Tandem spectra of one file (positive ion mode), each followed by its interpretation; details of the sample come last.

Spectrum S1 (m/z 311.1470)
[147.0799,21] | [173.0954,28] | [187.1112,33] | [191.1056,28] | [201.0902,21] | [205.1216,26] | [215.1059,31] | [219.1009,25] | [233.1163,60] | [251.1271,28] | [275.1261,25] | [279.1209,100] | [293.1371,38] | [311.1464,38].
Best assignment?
C16H23O6+; most likely C16H22O6 as [M+H]+. No structure assigned. Elutes at 5.7 min.
Annotated peaks: 147.0799 = C10H11O+; 173.0954 = C12H13O+; 187.1112 = C13H15O+; 191.1056 = C12H15O2+; 201.0902 = C13H13O2+; 205.1216 = C13H17O2+; 215.1059 = C14H15O2+; 219.1009 = C13H15O3+; 233.1163 = C14H17O3+; 251.1271 = C14H19O4+; 275.1261 = C16H19O4+; 279.1209 = C15H19O5+; 293.1371 = C16H21O5+; 311.1464 = precursor

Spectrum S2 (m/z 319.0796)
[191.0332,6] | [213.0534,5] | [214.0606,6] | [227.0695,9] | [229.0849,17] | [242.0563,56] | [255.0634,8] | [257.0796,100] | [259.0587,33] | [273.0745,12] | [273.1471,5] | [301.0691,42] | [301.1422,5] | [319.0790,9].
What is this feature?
C16H15O7+; most likely C16H14O7 as [M+H]+. No structure assigned. Elutes at 5.9 min.
Annotated peaks: 191.0332 = C10H7O4+; 213.0534 = C13H9O3+; 227.0695 = C14H11O3+; 229.0849 = C14H13O3+; 242.0563 = C14H10O4+•; 255.0634 = C15H11O4+; 257.0796 = C15H13O4+; 259.0587 = C14H11O5+; 273.0745 = C15H13O5+; 301.0691 = C16H13O6+; 319.0790 = precursor

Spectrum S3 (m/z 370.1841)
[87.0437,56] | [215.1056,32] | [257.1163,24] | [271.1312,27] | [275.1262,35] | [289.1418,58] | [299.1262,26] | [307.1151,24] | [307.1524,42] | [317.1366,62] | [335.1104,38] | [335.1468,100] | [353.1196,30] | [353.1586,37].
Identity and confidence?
C18H28NO7+; most likely C18H24O7 as [M+NH4]+. No structure assigned. Elutes at 5.0 min.
Annotated peaks: 87.0437 = C4H7O2+; 257.1163 = C16H17O3+; 271.1312 = C17H19O3+; 275.1262 = C16H19O4+; 289.1418 = C17H21O4+; 299.1262 = C18H19O4+; 307.1151 = C16H19O6+; 307.1524 = C17H23O5+; 317.1366 = C18H21O5+; 335.1468 = C18H23O6+; 353.1586 = C18H25O7+

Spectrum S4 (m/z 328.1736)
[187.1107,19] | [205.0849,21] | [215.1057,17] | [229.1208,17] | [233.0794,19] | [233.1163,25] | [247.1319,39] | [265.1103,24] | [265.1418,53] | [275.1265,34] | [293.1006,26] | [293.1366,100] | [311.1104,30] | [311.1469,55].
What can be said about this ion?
C16H26NO6+; most likely C16H22O6 as [M+NH4]+. No structure assigned. Elutes at 5.0 min.
Annotated peaks: 187.1107 = C13H15O+; 215.1057 = C14H15O2+; 229.1208 = C15H17O2+; 233.0794 = C13H13O4+; 233.1163 = C14H17O3+; 247.1319 = C15H19O3+; 265.1418 = C15H21O4+; 275.1265 = C16H19O4+; 293.1366 = C16H21O5+; 311.1469 = C16H23O6+

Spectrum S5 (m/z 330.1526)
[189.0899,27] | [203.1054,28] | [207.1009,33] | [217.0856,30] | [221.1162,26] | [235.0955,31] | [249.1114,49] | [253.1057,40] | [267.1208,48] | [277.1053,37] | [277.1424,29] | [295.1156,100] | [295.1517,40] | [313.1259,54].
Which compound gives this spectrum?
C15H24NO7+; most likely C15H20O7 as [M+NH4]+. No structure assigned. Elutes at 4.9 min.
Annotated peaks: 189.0899 = C12H13O2+; 203.1054 = C13H15O2+; 207.1009 = C12H15O3+; 217.0856 = C13H13O3+; 221.1162 = C13H17O3+; 235.0955 = C13H15O4+; 249.1114 = C14H17O4+; 253.1057 = C13H17O5+; 267.1208 = C14H19O5+; 277.1053 = C15H17O5+; 295.1156 = C15H19O6+; 313.1259 = C15H21O7+

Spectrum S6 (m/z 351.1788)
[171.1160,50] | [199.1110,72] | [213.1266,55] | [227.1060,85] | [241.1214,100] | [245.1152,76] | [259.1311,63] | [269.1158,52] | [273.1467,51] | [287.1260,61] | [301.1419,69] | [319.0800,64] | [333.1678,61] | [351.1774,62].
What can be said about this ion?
The ion is C19H27O6+. This ion alone may not settle the call. Elutes at 6.0 min.
Annotated peaks: 171.1160 = C13H15+; 199.1110 = C14H15O+; 213.1266 = C15H17O+; 241.1214 = C16H17O2+; 245.1152 = C15H17O3+; 259.1311 = C16H19O3+; 269.1158 = C17H17O3+; 273.1467 = C17H21O3+; 287.1260 = C17H19O4+; 301.1419 = C18H21O4+; 333.1678 = C19H25O5+; 351.1774 = precursor

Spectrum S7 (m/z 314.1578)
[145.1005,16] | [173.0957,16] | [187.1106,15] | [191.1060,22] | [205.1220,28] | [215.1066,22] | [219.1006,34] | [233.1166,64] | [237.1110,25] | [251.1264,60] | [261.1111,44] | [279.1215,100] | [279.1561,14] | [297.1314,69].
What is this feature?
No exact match. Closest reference: Ambrosic acid, C=C(C(=O)O)C1CC2(C)C(=O)CCC23OC1CC3C ([M+NH4]+ 282.1700), shifted by +31.9898 (+O2). That gives C15H20O6 ([M+NH4]+). The link is tentative. Elutes at 5.1 min.
Annotated peaks: 145.1005 = C11H13+; 173.0957 = C12H13O+; 187.1106 = C13H15O+; 191.1060 = C12H15O2+; 205.1220 = C13H17O2+; 215.1066 = C14H15O2+; 219.1006 = C13H15O3+; 233.1166 = C14H17O3+; 251.1264 = C14H19O4+; 261.1111 = C15H17O4+; 279.1215 = C15H19O5+; 297.1314 = C15H21O6+

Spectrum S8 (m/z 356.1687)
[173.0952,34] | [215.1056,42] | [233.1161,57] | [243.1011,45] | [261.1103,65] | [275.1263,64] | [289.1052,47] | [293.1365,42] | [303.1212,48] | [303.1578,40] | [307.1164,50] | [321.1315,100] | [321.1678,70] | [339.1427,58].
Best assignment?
C17H26NO7+; most likely C17H22O7 as [M+NH4]+. No structure assigned. Elutes at 5.9 min.
Annotated peaks: 173.0952 = C12H13O+; 215.1056 = C14H15O2+; 233.1161 = C14H17O3+; 243.1011 = C15H15O3+; 261.1103 = C15H17O4+; 275.1263 = C16H19O4+; 289.1052 = C16H17O5+; 293.1365 = C16H21O5+; 303.1212 = C17H19O5+; 307.1164 = C16H19O6+; 321.1315 = C17H21O6+; 339.1427 = C17H23O7+

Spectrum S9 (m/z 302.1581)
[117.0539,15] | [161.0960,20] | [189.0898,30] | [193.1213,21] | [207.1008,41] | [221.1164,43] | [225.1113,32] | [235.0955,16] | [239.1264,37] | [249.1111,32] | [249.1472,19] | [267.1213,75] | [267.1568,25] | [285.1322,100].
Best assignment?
C14H24NO6+; most likely C14H20O6 as [M+NH4]+. No structure assigned. Elutes at 5.4 min.
Annotated peaks: 117.0539 = C5H9O3+; 161.0960 = C11H13O+; 189.0898 = C12H13O2+; 193.1213 = C12H17O2+; 207.1008 = C12H15O3+; 221.1164 = C13H17O3+; 225.1113 = C12H17O4+; 235.0955 = C13H15O4+; 239.1264 = C13H19O4+; 249.1111 = C14H17O4+; 267.1213 = C14H19O5+; 285.1322 = C14H21O6+

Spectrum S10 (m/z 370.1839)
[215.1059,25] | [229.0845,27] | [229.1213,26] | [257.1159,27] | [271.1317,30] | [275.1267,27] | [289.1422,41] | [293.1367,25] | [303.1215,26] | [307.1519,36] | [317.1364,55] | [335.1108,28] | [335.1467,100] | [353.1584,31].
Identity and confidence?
C18H28NO7+; most likely C18H24O7 as [M+NH4]+. No structure assigned. Elutes at 5.5 min.
Annotated peaks: 229.1213 = C15H17O2+; 257.1159 = C16H17O3+; 271.1317 = C17H19O3+; 275.1267 = C16H19O4+; 289.1422 = C17H21O4+; 293.1367 = C16H21O5+; 303.1215 = C17H19O5+; 307.1519 = C17H23O5+; 317.1364 = C18H21O5+; 335.1467 = C18H23O6+; 353.1584 = C18H25O7+

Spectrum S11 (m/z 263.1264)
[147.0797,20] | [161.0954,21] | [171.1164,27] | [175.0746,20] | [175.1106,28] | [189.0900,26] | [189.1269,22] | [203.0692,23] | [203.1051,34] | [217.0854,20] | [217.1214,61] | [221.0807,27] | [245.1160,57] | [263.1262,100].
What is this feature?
The ion is C15H19O4+. Elutes at 5.4 min.
Annotated peaks: 147.0797 = C10H11O+; 161.0954 = C11H13O+; 171.1164 = C13H15+; 175.0746 = C11H11O2+; 175.1106 = C12H15O+; 189.0900 = C12H13O2+; 189.1269 = C13H17O+; 203.0692 = C12H11O3+; 203.1051 = C13H15O2+; 217.0854 = C13H13O3+; 217.1214 = C14H17O2+; 221.0807 = C12H13O4+; 245.1160 = C15H17O3+; 263.1262 = precursor

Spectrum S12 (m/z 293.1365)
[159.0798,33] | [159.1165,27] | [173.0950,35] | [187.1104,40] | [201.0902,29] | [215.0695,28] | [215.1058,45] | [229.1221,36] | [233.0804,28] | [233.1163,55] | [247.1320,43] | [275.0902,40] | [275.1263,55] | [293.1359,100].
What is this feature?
The ion is C16H21O5+. Elutes at 5.6 min.
Annotated peaks: 159.0798 = C11H11O+; 159.1165 = C12H15+; 173.0950 = C12H13O+; 187.1104 = C13H15O+; 201.0902 = C13H13O2+; 215.0695 = C13H11O3+; 215.1058 = C14H15O2+; 229.1221 = C15H17O2+; 233.0804 = C13H13O4+; 233.1163 = C14H17O3+; 247.1320 = C15H19O3+; 275.1263 = C16H19O4+; 293.1359 = precursor

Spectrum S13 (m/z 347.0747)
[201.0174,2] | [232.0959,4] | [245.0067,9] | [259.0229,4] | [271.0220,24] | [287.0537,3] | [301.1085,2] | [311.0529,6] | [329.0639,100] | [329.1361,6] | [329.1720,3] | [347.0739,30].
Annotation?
The ion is C17H15O8+. Elutes at 5.1 min.
Annotated peaks: 311.0529 = C17H11O6+; 329.0639 = C17H13O7+; 347.0739 = precursor

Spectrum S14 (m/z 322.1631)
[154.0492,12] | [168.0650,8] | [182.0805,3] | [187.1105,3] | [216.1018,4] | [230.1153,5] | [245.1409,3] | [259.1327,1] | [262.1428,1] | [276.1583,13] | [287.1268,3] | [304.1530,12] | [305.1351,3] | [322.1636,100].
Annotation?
C17H24NO5+; most likely C17H23NO5 as [M+H]+. No structure assigned. Elutes at 5.8 min.
Annotated peaks: 154.0492 = C7H8NO3+; 168.0650 = C8H10NO3+; 182.0805 = C9H12NO3+; 187.1105 = C13H15O+; 216.1018 = C13H14NO2+; 245.1409 = C15H19NO2+•; 259.1327 = C16H19O3+; 262.1428 = C15H20NO3+; 276.1583 = C16H22NO3+; 287.1268 = C17H19O4+; 304.1530 = C17H22NO4+; 322.1636 = precursor

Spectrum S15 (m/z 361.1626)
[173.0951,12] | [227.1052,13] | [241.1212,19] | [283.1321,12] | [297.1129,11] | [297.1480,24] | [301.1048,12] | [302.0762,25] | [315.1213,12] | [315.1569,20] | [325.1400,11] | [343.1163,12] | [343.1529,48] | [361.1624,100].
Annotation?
C20H25O6+; most likely C20H24O6 as [M+H]+. No structure assigned. Elutes at 5.9 min.
Annotated peaks: 173.0951 = C12H13O+; 227.1052 = C15H15O2+; 241.1212 = C16H17O2+; 283.1321 = C18H19O3+; 297.1480 = C19H21O3+; 301.1048 = C17H17O5+; 315.1213 = C18H19O5+; 315.1569 = C19H23O4+; 343.1529 = C20H23O5+; 361.1624 = precursor

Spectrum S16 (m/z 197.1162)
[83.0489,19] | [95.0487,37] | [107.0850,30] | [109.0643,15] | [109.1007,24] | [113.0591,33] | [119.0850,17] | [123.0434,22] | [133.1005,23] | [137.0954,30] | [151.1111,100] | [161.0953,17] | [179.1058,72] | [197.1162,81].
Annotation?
The ion is C11H17O3+. Elutes at 5.3 min.
Annotated peaks: 83.0489 = C5H7O+; 95.0487 = C6H7O+; 107.0850 = C8H11+; 109.0643 = C7H9O+; 109.1007 = C8H13+; 113.0591 = C6H9O2+; 119.0850 = C9H11+; 123.0434 = C7H7O2+; 133.1005 = C10H13+; 137.0954 = C9H13O+; 151.1111 = C10H15O+; 161.0953 = C11H13O+; 179.1058 = C11H15O2+; 197.1162 = precursor
Ranked candidates for C11H16O3 [M+H]+: Loliolide, CC1(C)CC(O)CC2(C)OC(=O)C=C12, p=0.36; none of these, p=0.64

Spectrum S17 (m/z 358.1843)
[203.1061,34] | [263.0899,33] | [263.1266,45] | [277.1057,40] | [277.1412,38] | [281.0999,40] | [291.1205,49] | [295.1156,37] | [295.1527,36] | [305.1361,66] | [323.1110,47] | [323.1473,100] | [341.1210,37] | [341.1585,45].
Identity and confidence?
C17H28NO7+; most likely C17H24O7 as [M+NH4]+. No structure assigned. Likely class: Prenol lipids. Elutes at 5.4 min.
Annotated peaks: 263.0899 = C14H15O5+; 263.1266 = C15H19O4+; 277.1057 = C15H17O5+; 277.1412 = C16H21O4+; 281.0999 = C14H17O6+; 291.1205 = C16H19O5+; 295.1156 = C15H19O6+; 295.1527 = C16H23O5+; 305.1361 = C17H21O5+; 323.1473 = C17H23O6+; 341.1585 = C17H25O7+

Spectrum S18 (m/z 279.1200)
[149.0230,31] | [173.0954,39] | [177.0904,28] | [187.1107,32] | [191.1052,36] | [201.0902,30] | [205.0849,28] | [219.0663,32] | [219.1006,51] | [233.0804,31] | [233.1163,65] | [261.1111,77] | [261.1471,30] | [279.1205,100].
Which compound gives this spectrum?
The ion is C15H19O5+. Elutes at 5.3 min.
Annotated peaks: 149.0230 = C8H5O3+; 173.0954 = C12H13O+; 177.0904 = C11H13O2+; 187.1107 = C13H15O+; 191.1052 = C12H15O2+; 201.0902 = C13H13O2+; 205.0849 = C12H13O3+; 219.1006 = C13H15O3+; 233.0804 = C13H13O4+; 233.1163 = C14H17O3+; 261.1111 = C15H17O4+; 279.1205 = precursor

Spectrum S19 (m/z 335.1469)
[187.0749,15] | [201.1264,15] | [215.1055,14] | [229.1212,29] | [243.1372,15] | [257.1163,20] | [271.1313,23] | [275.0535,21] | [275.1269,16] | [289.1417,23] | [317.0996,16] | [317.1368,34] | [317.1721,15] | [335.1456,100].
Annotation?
The ion is C18H23O6+. Elutes at 5.6 min.
Annotated peaks: 187.0749 = C12H11O2+; 201.1264 = C14H17O+; 215.1055 = C14H15O2+; 229.1212 = C15H17O2+; 243.1372 = C16H19O2+; 257.1163 = C16H17O3+; 271.1313 = C17H19O3+; 275.1269 = C16H19O4+; 289.1417 = C17H21O4+; 317.1368 = C18H21O5+; 335.1456 = precursor

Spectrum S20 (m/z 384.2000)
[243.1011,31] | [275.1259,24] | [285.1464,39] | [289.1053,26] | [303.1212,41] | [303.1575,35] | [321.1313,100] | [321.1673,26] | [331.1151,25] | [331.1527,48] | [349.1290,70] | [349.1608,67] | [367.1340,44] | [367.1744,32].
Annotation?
C19H30NO7+; most likely C19H26O7 as [M+NH4]+. No structure assigned. Elutes at 5.2 min.
Annotated peaks: 275.1259 = C16H19O4+; 285.1464 = C18H21O3+; 289.1053 = C16H17O5+; 303.1212 = C17H19O5+; 303.1575 = C18H23O4+; 321.1313 = C17H21O6+; 321.1673 = C18H25O5+; 331.1527 = C19H23O5+; 367.1744 = C19H27O7+

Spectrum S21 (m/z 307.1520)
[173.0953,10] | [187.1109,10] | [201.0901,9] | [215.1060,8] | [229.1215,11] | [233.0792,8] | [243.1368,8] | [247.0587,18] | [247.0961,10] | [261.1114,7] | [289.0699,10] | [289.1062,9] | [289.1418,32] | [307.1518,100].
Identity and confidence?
The ion is C17H23O5+. Elutes at 5.2 min.
Annotated peaks: 173.0953 = C12H13O+; 187.1109 = C13H15O+; 201.0901 = C13H13O2+; 215.1060 = C14H15O2+; 229.1215 = C15H17O2+; 233.0792 = C13H13O4+; 243.1368 = C16H19O2+; 247.0961 = C14H15O4+; 261.1114 = C15H17O4+; 289.1418 = C17H21O4+; 307.1518 = precursor

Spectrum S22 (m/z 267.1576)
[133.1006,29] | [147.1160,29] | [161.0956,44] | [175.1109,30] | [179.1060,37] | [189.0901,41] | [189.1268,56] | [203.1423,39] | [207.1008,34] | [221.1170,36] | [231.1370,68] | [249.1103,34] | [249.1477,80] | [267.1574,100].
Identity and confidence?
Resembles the [M+H]+ spectrum of parthenolide (C=C1C(=O)OC2C1CCC(C)=CCCC1(C)OC21, m/z 249.1485); the precursor differs by +H2O. That gives C15H23O4+. The formula is firmer than the structure. Elutes at 5.6 min.
Annotated peaks: 133.1006 = C10H13+; 147.1160 = C11H15+; 161.0956 = C11H13O+; 175.1109 = C12H15O+; 179.1060 = C11H15O2+; 189.0901 = C12H13O2+; 189.1268 = C13H17O+; 203.1423 = C14H19O+; 207.1008 = C12H15O3+; 221.1170 = C13H17O3+; 231.1370 = C15H19O2+; 249.1477 = C15H21O3+; 267.1574 = precursor

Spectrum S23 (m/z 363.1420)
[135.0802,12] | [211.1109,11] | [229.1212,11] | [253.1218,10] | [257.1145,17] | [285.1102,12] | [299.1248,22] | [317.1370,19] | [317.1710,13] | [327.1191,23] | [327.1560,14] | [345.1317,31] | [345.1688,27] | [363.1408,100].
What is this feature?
The ion is C19H23O7+. Elutes at 5.8 min.
Annotated peaks: 135.0802 = C9H11O+; 211.1109 = C15H15O+; 229.1212 = C15H17O2+; 253.1218 = C17H17O2+; 285.1102 = C17H17O4+; 317.1370 = C18H21O5+; 345.1317 = C19H21O6+; 363.1408 = precursor
Ranked candidates for C19H22O7 [M+H]+: Nagilactone C, CC(C)c1oc(=O)cc2c1C(O)C1OC(=O)C3(C)C(O)C4OC4C2(C)C13, p=0.15; Shinjulactone B, CC1=CC(=O)OC1C1(C)CC2OC(=O)CC3C(C)C(=O)C(O)=C1C23CO, p=0.04; none of these, p=0.81

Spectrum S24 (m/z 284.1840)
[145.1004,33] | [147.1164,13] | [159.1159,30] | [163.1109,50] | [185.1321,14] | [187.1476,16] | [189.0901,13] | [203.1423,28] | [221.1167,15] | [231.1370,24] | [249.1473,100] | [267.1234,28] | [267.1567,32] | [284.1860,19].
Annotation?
C15H26NO4+; most likely C15H22O4 as [M+NH4]+. No structure assigned. Elutes at 5.9 min.
Annotated peaks: 145.1004 = C11H13+; 147.1164 = C11H15+; 159.1159 = C12H15+; 163.1109 = C11H15O+; 185.1321 = C14H17+; 187.1476 = C14H19+; 189.0901 = C12H13O2+; 203.1423 = C14H19O+; 221.1167 = C13H17O3+; 231.1370 = C15H19O2+; 249.1473 = C15H21O3+; 284.1860 = precursor
Ranked candidates for C15H22O4 [M+NH4]+: CC1=COC2OC3(C)CCC4C(C)CCC1C24OO3, p=0.12; Deoxyartemisinin, CC1CCC2C(C)C(=O)OC3OC4(C)CCC1C32O4, p=0.07; CCC12CCC3C(C)CCC4CC(=O)OC(O1)C43O2, p=0.04; none of these, p=0.77

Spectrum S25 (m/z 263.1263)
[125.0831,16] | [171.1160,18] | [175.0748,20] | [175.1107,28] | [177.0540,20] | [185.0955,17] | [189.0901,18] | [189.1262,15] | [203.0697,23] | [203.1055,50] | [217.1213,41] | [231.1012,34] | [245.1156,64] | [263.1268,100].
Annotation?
The ion is C15H19O4+. Elutes at 6.0 min.
Annotated peaks: 171.1160 = C13H15+; 175.0748 = C11H11O2+; 175.1107 = C12H15O+; 177.0540 = C10H9O3+; 185.0955 = C13H13O+; 189.0901 = C12H13O2+; 189.1262 = C13H17O+; 203.0697 = C12H11O3+; 203.1055 = C13H15O2+; 217.1213 = C14H17O2+; 231.1012 = C14H15O3+; 245.1156 = C15H17O3+; 263.1268 = precursor

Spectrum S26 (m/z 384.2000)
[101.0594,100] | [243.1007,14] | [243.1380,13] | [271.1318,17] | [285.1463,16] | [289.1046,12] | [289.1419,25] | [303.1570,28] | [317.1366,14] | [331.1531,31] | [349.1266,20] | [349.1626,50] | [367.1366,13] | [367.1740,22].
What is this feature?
C19H30NO7+; most likely C19H26O7 as [M+NH4]+. No structure assigned. Elutes at 5.8 min.
Annotated peaks: 101.0594 = C5H9O2+; 271.1318 = C17H19O3+; 285.1463 = C18H21O3+; 289.1046 = C16H17O5+; 289.1419 = C17H21O4+; 303.1570 = C18H23O4+; 317.1366 = C18H21O5+; 331.1531 = C19H23O5+; 349.1626 = C19H25O6+; 367.1740 = C19H27O7+

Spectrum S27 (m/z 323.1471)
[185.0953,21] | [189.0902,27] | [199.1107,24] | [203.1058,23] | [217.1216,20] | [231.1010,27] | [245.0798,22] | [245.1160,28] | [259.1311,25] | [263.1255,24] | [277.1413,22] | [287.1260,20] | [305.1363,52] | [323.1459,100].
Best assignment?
The ion is C17H23O6+. Elutes at 5.4 min.
Annotated peaks: 185.0953 = C13H13O+; 189.0902 = C12H13O2+; 199.1107 = C14H15O+; 203.1058 = C13H15O2+; 217.1216 = C14H17O2+; 231.1010 = C14H15O3+; 245.0798 = C14H13O4+; 245.1160 = C15H17O3+; 259.1311 = C16H19O3+; 277.1413 = C16H21O4+; 287.1260 = C17H19O4+; 305.1363 = C17H21O5+; 323.1459 = precursor

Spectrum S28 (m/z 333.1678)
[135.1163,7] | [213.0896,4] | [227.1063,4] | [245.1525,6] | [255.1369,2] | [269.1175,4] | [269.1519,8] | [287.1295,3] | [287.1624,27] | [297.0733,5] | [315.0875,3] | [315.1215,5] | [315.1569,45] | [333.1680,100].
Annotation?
The ion is C19H25O5+. Elutes at 5.4 min.
Annotated peaks: 135.1163 = C10H15+; 213.0896 = C14H13O2+; 227.1063 = C15H15O2+; 245.1525 = C16H21O2+; 255.1369 = C17H19O2+; 269.1519 = C18H21O2+; 287.1624 = C18H23O3+; 315.1569 = C19H23O4+; 333.1680 = precursor

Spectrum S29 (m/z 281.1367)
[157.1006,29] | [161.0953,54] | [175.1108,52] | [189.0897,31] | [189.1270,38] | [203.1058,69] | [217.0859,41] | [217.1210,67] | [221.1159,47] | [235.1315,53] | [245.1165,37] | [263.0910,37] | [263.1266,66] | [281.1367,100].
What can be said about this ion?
The ion is C15H21O5+. Elutes at 5.0 min.
Annotated peaks: 157.1006 = C12H13+; 161.0953 = C11H13O+; 175.1108 = C12H15O+; 189.0897 = C12H13O2+; 189.1270 = C13H17O+; 203.1058 = C13H15O2+; 217.0859 = C13H13O3+; 217.1210 = C14H17O2+; 221.1159 = C13H17O3+; 235.1315 = C14H19O3+; 245.1165 = C15H17O3+; 263.1266 = C15H19O4+; 281.1367 = precursor

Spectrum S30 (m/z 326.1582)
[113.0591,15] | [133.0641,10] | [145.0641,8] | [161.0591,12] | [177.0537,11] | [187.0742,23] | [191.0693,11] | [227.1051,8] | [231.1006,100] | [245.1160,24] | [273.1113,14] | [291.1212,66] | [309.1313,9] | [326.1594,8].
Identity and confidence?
C16H24NO6+; most likely C16H20O6 as [M+NH4]+. No structure assigned. Elutes at 5.6 min.
Annotated peaks: 113.0591 = C6H9O2+; 133.0641 = C9H9O+; 145.0641 = C10H9O+; 161.0591 = C10H9O2+; 177.0537 = C10H9O3+; 191.0693 = C11H11O3+; 227.1051 = C15H15O2+; 231.1006 = C14H15O3+; 245.1160 = C15H17O3+; 273.1113 = C16H17O4+; 291.1212 = C16H19O5+; 309.1313 = C16H21O6+; 326.1594 = precursor

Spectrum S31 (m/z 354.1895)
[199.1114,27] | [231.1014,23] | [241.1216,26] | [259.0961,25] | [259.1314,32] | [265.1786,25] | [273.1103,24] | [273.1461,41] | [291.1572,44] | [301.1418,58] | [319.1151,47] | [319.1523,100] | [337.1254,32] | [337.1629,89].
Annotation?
C18H28NO6+; most likely C18H24O6 as [M+NH4]+. No structure assigned. Elutes at 6.0 min.
Annotated peaks: 241.1216 = C16H17O2+; 259.0961 = C15H15O4+; 259.1314 = C16H19O3+; 265.1786 = C16H25O3+; 273.1103 = C16H17O4+; 291.1572 = C17H23O4+; 301.1418 = C18H21O4+; 319.1523 = C18H23O5+; 337.1629 = C18H25O6+

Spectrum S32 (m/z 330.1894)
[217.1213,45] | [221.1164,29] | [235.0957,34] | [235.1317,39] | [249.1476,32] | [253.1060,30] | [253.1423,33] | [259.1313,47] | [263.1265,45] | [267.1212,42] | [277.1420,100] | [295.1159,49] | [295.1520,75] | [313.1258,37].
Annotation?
C16H28NO6+; most likely C16H24O6 as [M+NH4]+. No structure assigned. Elutes at 5.7 min.
Annotated peaks: 217.1213 = C14H17O2+; 221.1164 = C13H17O3+; 235.0957 = C13H15O4+; 235.1317 = C14H19O3+; 249.1476 = C15H21O3+; 253.1060 = C13H17O5+; 253.1423 = C14H21O4+; 259.1313 = C16H19O3+; 263.1265 = C15H19O4+; 267.1212 = C14H19O5+; 277.1420 = C16H21O4+; 295.1520 = C16H23O5+

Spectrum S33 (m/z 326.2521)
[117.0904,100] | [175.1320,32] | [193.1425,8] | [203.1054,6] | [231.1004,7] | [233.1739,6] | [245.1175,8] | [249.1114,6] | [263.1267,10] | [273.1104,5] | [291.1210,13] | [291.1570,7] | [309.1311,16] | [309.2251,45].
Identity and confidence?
C15H36NO6+; most likely C15H32O6 as [M+NH4]+. No structure assigned. Elutes at 5.4 min.
Annotated peaks: 117.0904 = C6H13O2+; 175.1320 = C9H19O3+; 193.1425 = C9H21O4+; 233.1739 = C12H25O4+; 309.2251 = C15H33O6+

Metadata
Source given for the study: environmental samples
Instrument: Q Exactive
Run details: extract: solid phase extraction (PPL), methanol; setting: Amazon rain-forest soil; material: soil dissolved organic matter; method: C18 reverse phase, positive mode, Q Exactive
Study: Soil DOM
MassIVE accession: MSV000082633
